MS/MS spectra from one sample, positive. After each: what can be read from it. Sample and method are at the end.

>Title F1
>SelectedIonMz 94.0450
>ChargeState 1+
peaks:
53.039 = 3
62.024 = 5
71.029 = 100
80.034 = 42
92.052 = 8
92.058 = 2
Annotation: Unknown. RT = 11.3 min

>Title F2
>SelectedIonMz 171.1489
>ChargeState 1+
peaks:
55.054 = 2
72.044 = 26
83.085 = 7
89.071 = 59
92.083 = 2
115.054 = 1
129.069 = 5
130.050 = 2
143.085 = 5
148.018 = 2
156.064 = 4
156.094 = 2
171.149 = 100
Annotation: Ion C9H19N2O+, likely [M+H]+ of C9H18N2O; structure open. RT = 11.4 min.
Chance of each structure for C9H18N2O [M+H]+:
- 3-Cyclohexyl-1,1-dimethylurea, CN(C)C(=O)NC1CCCCC1 (0.37)
- other (0.63)
Fragment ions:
- 171.149: precursor
- 89.071: C3H9N2O+ (loss of C6H10)
- 83.085: C6H11+ (loss of C3H8N2O)
- 72.044: C3H6NO+ (loss of C6H13N)

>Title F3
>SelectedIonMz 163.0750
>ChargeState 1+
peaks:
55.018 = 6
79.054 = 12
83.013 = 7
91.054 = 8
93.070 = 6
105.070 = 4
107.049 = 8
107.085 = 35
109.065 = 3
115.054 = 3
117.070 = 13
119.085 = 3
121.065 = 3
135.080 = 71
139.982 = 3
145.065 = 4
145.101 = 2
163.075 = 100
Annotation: The ion is C10H11O2+. RT = 11.3 min.
Fragment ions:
- 163.075: precursor
- 145.065: C10H9O+ (loss of H2O)
- 135.080: C9H11O+ (loss of CO)
- 117.070: C9H9+ (loss of CH2O2)
- 115.054: C9H7+ (loss of CH4O2)
- 107.085: C8H11+ (loss of C2O2)
- 107.049: C7H7O+ (loss of C3H4O)
- 105.070: C8H9+ (loss of C2H2O2)
- 93.070: C7H9+ (loss of C3H2O2)
- 91.054: C7H7+ (loss of C3H4O2)
- 83.013: C4H3O2+ (loss of C6H8)
- 79.054: C6H7+ (loss of C4H4O2)
- 55.018: C3H3O+ (loss of C7H8O)

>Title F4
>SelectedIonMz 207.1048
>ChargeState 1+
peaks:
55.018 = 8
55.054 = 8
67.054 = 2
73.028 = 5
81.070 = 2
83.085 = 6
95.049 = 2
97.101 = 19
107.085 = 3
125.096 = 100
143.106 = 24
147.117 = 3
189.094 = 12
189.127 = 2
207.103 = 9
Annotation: Ion C9H19O3S+, likely [M+H]+ of C9H18O3S; structure open. RT = 11.3 min.
Chance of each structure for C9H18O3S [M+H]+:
- C[S+]([O-])CCCCCCCC(=O)O (in silico) (0.12)
- other (0.88)
Fragment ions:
- 207.103: precursor
- 189.094: C9H17O2S+ (loss of H2O)
- 143.106: C8H15O2+ (loss of CH4OS)
- 125.096: C8H13O+ (loss of CH6O2S)
- 97.101: C7H13+ (loss of C2H6O3S)
- 83.085: C6H11+ (loss of C3H8O3S)
- 73.028: C3H5O2+ (loss of C6H14OS)
- 55.054: C4H7+ (loss of C5H12O3S)
- 55.018: C3H3O+ (loss of C6H16O2S)

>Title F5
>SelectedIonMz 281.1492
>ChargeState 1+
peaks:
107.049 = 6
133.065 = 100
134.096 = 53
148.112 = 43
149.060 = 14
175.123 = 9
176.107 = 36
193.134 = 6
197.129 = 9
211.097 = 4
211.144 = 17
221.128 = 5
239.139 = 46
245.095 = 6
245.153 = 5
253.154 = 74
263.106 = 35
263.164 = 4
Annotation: Tentative composition C14H21N2O4+. RT = 11.3 min.
Fragment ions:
- 253.154: C13H21N2O3+ (loss of CO)
- 239.139: C12H19N2O3+ (loss of C2H2O)
- 221.128: C12H17N2O2+ (loss of C2H4O2)
- 211.144: C11H19N2O2+ (loss of C3H2O2)
- 211.097: C11H15O4+ (loss of C3H6N2)
- 197.129: C10H17N2O2+ (loss of C4H4O2)
- 193.134: C11H17N2O+ (loss of C3H4O3)
- 176.107: C11H14NO+ (loss of C3H7NO3)
- 175.123: C11H15N2+ (loss of C3H6O4)
- 149.060: C9H9O2+ (loss of C5H12N2O2)
- 148.112: C10H14N+ (loss of C4H7NO4)
- 134.096: C9H12N+ (loss of C5H9NO4)
- 133.065: C9H9O+ (loss of C5H12N2O3)
- 107.049: C7H7O+ (loss of C7H14N2O3)

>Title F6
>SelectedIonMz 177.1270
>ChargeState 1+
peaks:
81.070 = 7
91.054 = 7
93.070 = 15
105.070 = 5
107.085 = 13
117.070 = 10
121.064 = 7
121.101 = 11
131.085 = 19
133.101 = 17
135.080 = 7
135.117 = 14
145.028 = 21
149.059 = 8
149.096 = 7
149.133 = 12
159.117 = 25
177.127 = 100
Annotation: The ion is C12H17O+. RT = 11.2 min.
Fragment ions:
- 177.127: precursor
- 159.117: C12H15+ (loss of H2O)
- 149.133: C11H17+ (loss of CO)
- 149.096: C10H13O+ (loss of C2H4)
- 135.117: C10H15+ (loss of C2H2O)
- 135.080: C9H11O+ (loss of C3H6)
- 133.101: C10H13+ (loss of C2H4O)
- 131.085: C10H11+ (loss of C2H6O)
- 121.101: C9H13+ (loss of C3H4O)
- 121.064: C8H9O+ (loss of C4H8)
- 117.070: C9H9+ (loss of C3H8O)
- 107.085: C8H11+ (loss of C4H6O)
- 105.070: C8H9+ (loss of C4H8O)
- 93.070: C7H9+ (loss of C5H8O)
- 91.054: C7H7+ (loss of C5H10O)
- 81.070: C6H9+ (loss of C6H8O)

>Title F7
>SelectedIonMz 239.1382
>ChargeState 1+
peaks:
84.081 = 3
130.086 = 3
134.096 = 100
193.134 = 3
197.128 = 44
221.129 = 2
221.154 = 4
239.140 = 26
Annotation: The ion is C12H19N2O3+. Likely class: Carboxylic acids and derivatives. RT = 11.2 min.
Fragment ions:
- 239.140: precursor
- 197.128: C10H17N2O2+ (loss of C2H2O)
- 134.096: C9H12N+ (loss of C3H7NO3)

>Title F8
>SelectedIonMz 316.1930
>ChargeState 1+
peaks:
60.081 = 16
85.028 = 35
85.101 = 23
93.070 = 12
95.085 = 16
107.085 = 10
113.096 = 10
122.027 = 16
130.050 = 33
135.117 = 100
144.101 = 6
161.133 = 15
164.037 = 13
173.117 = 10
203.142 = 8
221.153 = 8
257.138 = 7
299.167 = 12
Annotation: Tentative composition C16H30NO3S+. RT = 11.3 min.
Fragment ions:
- 299.167: C16H27O3S+ (loss of NH3)
- 221.153: C14H21O2+ (loss of C2H9NOS)
- 203.142: C14H19O+ (loss of C2H11NO2S)
- 173.117: C9H17O3+ (loss of C7H13NS)
- 164.037: C5H10NO3S+ (loss of C11H20)
- 161.133: C12H17+ (loss of C4H13NO3S)
- 144.101: C7H14NO2+ (loss of C9H16OS)
- 135.117: C10H15+ (loss of C6H15NO3S)
- 130.050: C5H8NO3+ (loss of C11H22S)
- 122.027: C3H8NO2S+ (loss of C13H22O)
- 113.096: C7H13O+
- 107.085: C8H11+
- 95.085: C7H11+
- 93.070: C7H9+
- 85.101: C6H13+
- 85.028: C4H5O2+
- 60.081: C3H10N+

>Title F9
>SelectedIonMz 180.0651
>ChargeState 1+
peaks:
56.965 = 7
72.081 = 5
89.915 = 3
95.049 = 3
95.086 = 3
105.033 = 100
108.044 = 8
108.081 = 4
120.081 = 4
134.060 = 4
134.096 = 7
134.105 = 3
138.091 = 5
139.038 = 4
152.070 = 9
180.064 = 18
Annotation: The ion is C9H10NO3+. Likely class: Benzene and substituted derivatives. RT = 11.3 min.
Fragment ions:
- 180.064: precursor
- 152.070: C8H10NO2+ (loss of CO)
- 139.038: C7H7O3+ (loss of C2H3N)
- 134.060: C8H8NO+ (loss of CH2O2)
- 108.044: C6H6NO+ (loss of C3H4O2)
- 105.033: C7H5O+ (loss of C2H5NO2)

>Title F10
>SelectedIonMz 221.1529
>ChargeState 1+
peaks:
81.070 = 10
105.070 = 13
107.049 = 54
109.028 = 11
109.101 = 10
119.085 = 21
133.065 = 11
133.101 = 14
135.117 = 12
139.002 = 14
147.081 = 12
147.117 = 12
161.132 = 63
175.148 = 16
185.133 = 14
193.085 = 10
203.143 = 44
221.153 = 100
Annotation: The ion is C14H21O2+. RT = 11.4 min.
Fragment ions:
- 221.153: precursor
- 203.143: C14H19O+ (loss of H2O)
- 185.133: C14H17+ (loss of 2 H2O)
- 175.148: C13H19+ (loss of CH2O2)
- 161.132: C12H17+ (loss of C2H4O2)
- 147.117: C11H15+ (loss of C3H6O2)
- 147.081: C10H11O+ (loss of C4H10O)
- 135.117: C10H15+ (loss of C4H6O2)
- 133.101: C10H13+ (loss of C4H8O2)
- 133.065: C9H9O+ (loss of C5H12O)
- 119.085: C9H11+ (loss of C5H10O2)
- 109.101: C8H13+ (loss of C6H8O2)
- 109.028: C6H5O2+ (loss of C8H16)
- 107.049: C7H7O+ (loss of C7H14O)
- 105.070: C8H9+ (loss of C6H12O2)
- 81.070: C6H9+ (loss of C8H12O2)

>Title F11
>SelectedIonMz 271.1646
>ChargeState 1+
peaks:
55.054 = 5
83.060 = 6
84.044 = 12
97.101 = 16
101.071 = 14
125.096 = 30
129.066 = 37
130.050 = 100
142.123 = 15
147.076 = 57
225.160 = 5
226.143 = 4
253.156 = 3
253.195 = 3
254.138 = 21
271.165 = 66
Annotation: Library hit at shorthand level: FA 8:1 amide of glutamine | C13H22N2O4 | [M+H]+. Belongs to N-acyl amide. RT = 11.2 min.
Fragment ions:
- 271.165: precursor
- 254.138: C13H20NO4+ (loss of NH3)
- 226.143: C12H20NO3+ (loss of CH3NO)
- 225.160: C12H21N2O2+ (loss of CH2O2)
- 147.076: C5H11N2O3+ (loss of C8H12O)
- 142.123: C8H16NO+ (loss of C5H7NO3)
- 130.050: C5H8NO3+ (loss of C8H15NO)
- 129.066: C5H9N2O2+ (loss of C8H14O2)
- 125.096: C8H13O+ (loss of C5H10N2O3)
- 101.071: C4H9N2O+ (loss of C9H14O3)
- 97.101: C7H13+ (loss of C6H10N2O4)
- 84.044: C4H6NO+ (loss of C9H17NO3)
- 83.060: C4H7N2+ (loss of C9H16O4)
- 55.054: C4H7+

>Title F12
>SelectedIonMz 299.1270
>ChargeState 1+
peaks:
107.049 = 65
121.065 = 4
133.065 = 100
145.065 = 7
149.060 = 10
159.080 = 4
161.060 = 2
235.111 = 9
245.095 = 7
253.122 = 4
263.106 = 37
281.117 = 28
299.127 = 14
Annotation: [M+H]+, C18H18O4, O=C1OCC(Cc2cccc(O)c2)C1Cc1cccc(O)c1, Enterolactone [level 2]. Belongs to Lignans, neolignans and related compounds / Furanoid lignans. RT = 11.3 min.
Fragment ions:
- 299.127: precursor
- 281.117: C18H17O3+ (loss of H2O)
- 263.106: C18H15O2+ (loss of 2 H2O)
- 253.122: C17H17O2+ (loss of CH2O2)
- 245.095: C18H13O+ (loss of 3 H2O)
- 235.111: C17H15O+ (loss of CH2O2 + H2O)
- 161.060: C10H9O2+ (loss of C8H10O2)
- 159.080: C11H11O+ (loss of C7H8O3)
- 149.060: C9H9O2+ (loss of C9H10O2)
- 145.065: C10H9O+ (loss of C8H10O3)
- 133.065: C9H9O+ (loss of C9H10O3)
- 121.065: C8H9O+ (loss of C10H10O3)
- 107.049: C7H7O+ (loss of C11H12O3)

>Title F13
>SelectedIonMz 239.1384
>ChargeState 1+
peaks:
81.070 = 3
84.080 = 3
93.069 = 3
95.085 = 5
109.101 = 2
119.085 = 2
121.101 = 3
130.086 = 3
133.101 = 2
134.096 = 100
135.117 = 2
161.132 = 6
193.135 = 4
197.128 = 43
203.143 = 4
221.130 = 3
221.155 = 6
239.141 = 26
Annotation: The ion is C12H19N2O3+. Likely class: Carboxylic acids and derivatives. RT = 11.3 min.
Fragment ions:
- 239.141: precursor
- 197.128: C10H17N2O2+ (loss of C2H2O)
- 134.096: C9H12N+ (loss of C3H7NO3)
- 95.085: C7H11+ (loss of C5H8N2O3)

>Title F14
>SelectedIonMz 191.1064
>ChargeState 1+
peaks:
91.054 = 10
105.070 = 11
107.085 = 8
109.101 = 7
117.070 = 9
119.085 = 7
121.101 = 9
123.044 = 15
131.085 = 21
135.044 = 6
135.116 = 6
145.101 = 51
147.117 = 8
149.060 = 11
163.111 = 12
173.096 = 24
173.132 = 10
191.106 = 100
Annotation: The ion is C12H15O2+. RT = 11.3 min.
Fragment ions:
- 191.106: precursor
- 173.096: C12H13O+ (loss of H2O)
- 163.111: C11H15O+ (loss of CO)
- 149.060: C9H9O2+ (loss of C3H6)
- 147.117: C11H15+ (loss of CO2)
- 145.101: C11H13+ (loss of CH2O2)
- 135.116: C10H15+ (loss of C2O2)
- 135.044: C8H7O2+ (loss of C4H8)
- 131.085: C10H11+ (loss of C2H4O2)
- 123.044: C7H7O2+ (loss of C5H8)
- 121.101: C9H13+ (loss of C3H2O2)
- 119.085: C9H11+ (loss of C3H4O2)
- 117.070: C9H9+ (loss of C3H6O2)
- 109.101: C8H13+ (loss of C4H2O2)
- 107.085: C8H11+ (loss of C4H4O2)
- 105.070: C8H9+ (loss of C4H6O2)
- 91.054: C7H7+ (loss of C5H8O2)

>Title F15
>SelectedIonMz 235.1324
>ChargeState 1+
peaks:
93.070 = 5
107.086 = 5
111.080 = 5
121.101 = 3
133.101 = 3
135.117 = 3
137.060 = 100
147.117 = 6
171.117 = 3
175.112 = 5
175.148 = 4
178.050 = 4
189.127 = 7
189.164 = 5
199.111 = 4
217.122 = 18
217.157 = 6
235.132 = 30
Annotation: The ion is C14H19O3+. RT = 11.3 min.
Fragment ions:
- 235.132: precursor
- 217.122: C14H17O2+ (loss of H2O)
- 189.127: C13H17O+ (loss of CH2O2)
- 175.112: C12H15O+ (loss of C2H4O2)
- 147.117: C11H15+ (loss of C3H4O3)
- 137.060: C8H9O2+ (loss of C6H10O)
- 111.080: C7H11O+ (loss of C7H8O2)
- 107.086: C8H11+ (loss of C6H8O3)
- 93.070: C7H9+ (loss of C7H10O3)

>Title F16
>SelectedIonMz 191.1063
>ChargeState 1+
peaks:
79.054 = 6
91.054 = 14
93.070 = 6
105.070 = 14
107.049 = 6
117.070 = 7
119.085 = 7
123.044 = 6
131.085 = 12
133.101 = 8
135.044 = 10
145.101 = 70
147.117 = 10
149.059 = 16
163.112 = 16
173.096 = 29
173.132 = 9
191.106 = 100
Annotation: The ion is C12H15O2+. RT = 11.2 min.
Fragment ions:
- 191.106: precursor
- 173.096: C12H13O+ (loss of H2O)
- 163.112: C11H15O+ (loss of CO)
- 149.059: C9H9O2+ (loss of C3H6)
- 147.117: C11H15+ (loss of CO2)
- 145.101: C11H13+ (loss of CH2O2)
- 135.044: C8H7O2+ (loss of C4H8)
- 133.101: C10H13+ (loss of C2H2O2)
- 131.085: C10H11+ (loss of C2H4O2)
- 123.044: C7H7O2+ (loss of C5H8)
- 119.085: C9H11+ (loss of C3H4O2)
- 117.070: C9H9+ (loss of C3H6O2)
- 107.049: C7H7O+ (loss of C5H8O)
- 105.070: C8H9+ (loss of C4H6O2)
- 93.070: C7H9+ (loss of C5H6O2)
- 91.054: C7H7+ (loss of C5H8O2)
- 79.054: C6H7+ (loss of C6H8O2)

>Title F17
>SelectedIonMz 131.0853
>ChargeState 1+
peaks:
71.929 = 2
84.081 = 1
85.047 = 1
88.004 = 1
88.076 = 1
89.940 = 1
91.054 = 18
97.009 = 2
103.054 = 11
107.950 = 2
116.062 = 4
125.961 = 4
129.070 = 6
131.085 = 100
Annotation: The ion is C10H11+. RT = 11.3 min.
Fragment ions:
- 131.085: precursor
- 116.062: C9H8+•
- 103.054: C8H7+ (loss of C2H4)
- 91.054: C7H7+ (loss of C3H4)

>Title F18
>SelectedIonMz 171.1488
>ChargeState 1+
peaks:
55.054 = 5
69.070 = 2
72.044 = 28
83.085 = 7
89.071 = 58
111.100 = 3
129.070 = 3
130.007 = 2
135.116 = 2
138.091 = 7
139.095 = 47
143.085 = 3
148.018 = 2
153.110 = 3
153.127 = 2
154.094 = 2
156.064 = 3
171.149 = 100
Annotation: Ion C9H19N2O+, likely [M+H]+ of C9H18N2O; structure open. RT = 11.3 min.
Fragment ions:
- 171.149: precursor
- 89.071: C3H9N2O+ (loss of C6H10)
- 83.085: C6H11+ (loss of C3H8N2O)
- 72.044: C3H6NO+ (loss of C6H13N)
- 69.070: C5H9+ (loss of C4H10N2O)
- 55.054: C4H7+ (loss of C5H12N2O)

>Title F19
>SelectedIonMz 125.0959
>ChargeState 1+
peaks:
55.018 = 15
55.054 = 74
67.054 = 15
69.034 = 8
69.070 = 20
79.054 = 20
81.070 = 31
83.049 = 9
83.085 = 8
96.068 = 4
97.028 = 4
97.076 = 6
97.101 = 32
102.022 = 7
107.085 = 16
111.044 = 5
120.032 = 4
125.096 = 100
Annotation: The ion is C8H13O+. May be an in-source fragment. RT = 11.2 min.
Fragment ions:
- 125.096: precursor
- 107.085: C8H11+ (loss of H2O)
- 97.101: C7H13+ (loss of CO)
- 83.085: C6H11+ (loss of C2H2O)
- 83.049: C5H7O+ (loss of C3H6)
- 81.070: C6H9+ (loss of C2H4O)
- 79.054: C6H7+ (loss of C2H6O)
- 69.070: C5H9+ (loss of C3H4O)
- 69.034: C4H5O+ (loss of C4H8)
- 67.054: C5H7+ (loss of C3H6O)
- 55.054: C4H7+ (loss of C4H6O)
- 55.018: C3H3O+ (loss of C5H10)

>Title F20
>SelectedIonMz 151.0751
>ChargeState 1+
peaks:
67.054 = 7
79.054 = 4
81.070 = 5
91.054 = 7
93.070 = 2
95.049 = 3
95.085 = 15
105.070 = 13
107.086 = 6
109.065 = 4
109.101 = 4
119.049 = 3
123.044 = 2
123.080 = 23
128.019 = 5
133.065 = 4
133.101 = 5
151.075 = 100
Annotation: The ion is C9H11O2+. RT = 11.2 min.
Fragment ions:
- 151.075: precursor
- 133.065: C9H9O+ (loss of H2O)
- 123.080: C8H11O+ (loss of CO)
- 123.044: C7H7O2+ (loss of C2H4)
- 119.049: C8H7O+ (loss of CH4O)
- 109.065: C7H9O+ (loss of C2H2O)
- 107.086: C8H11+ (loss of CO2)
- 105.070: C8H9+ (loss of CH2O2)
- 95.085: C7H11+ (loss of C2O2)
- 95.049: C6H7O+ (loss of C3H4O)
- 93.070: C7H9+ (loss of C2H2O2)
- 91.054: C7H7+ (loss of C2H4O2)
- 81.070: C6H9+ (loss of C3H2O2)
- 79.054: C6H7+ (loss of C3H4O2)
- 67.054: C5H7+ (loss of C4H4O2)

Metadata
Organism: Homo sapiens
Sample: method: LC-MS/MS positive, data-dependent MS2 setting IE2; material: urine; treatment: nonsmokers
Data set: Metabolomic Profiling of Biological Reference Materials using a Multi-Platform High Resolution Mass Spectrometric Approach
Keywords: Metabolomics, Biofluid
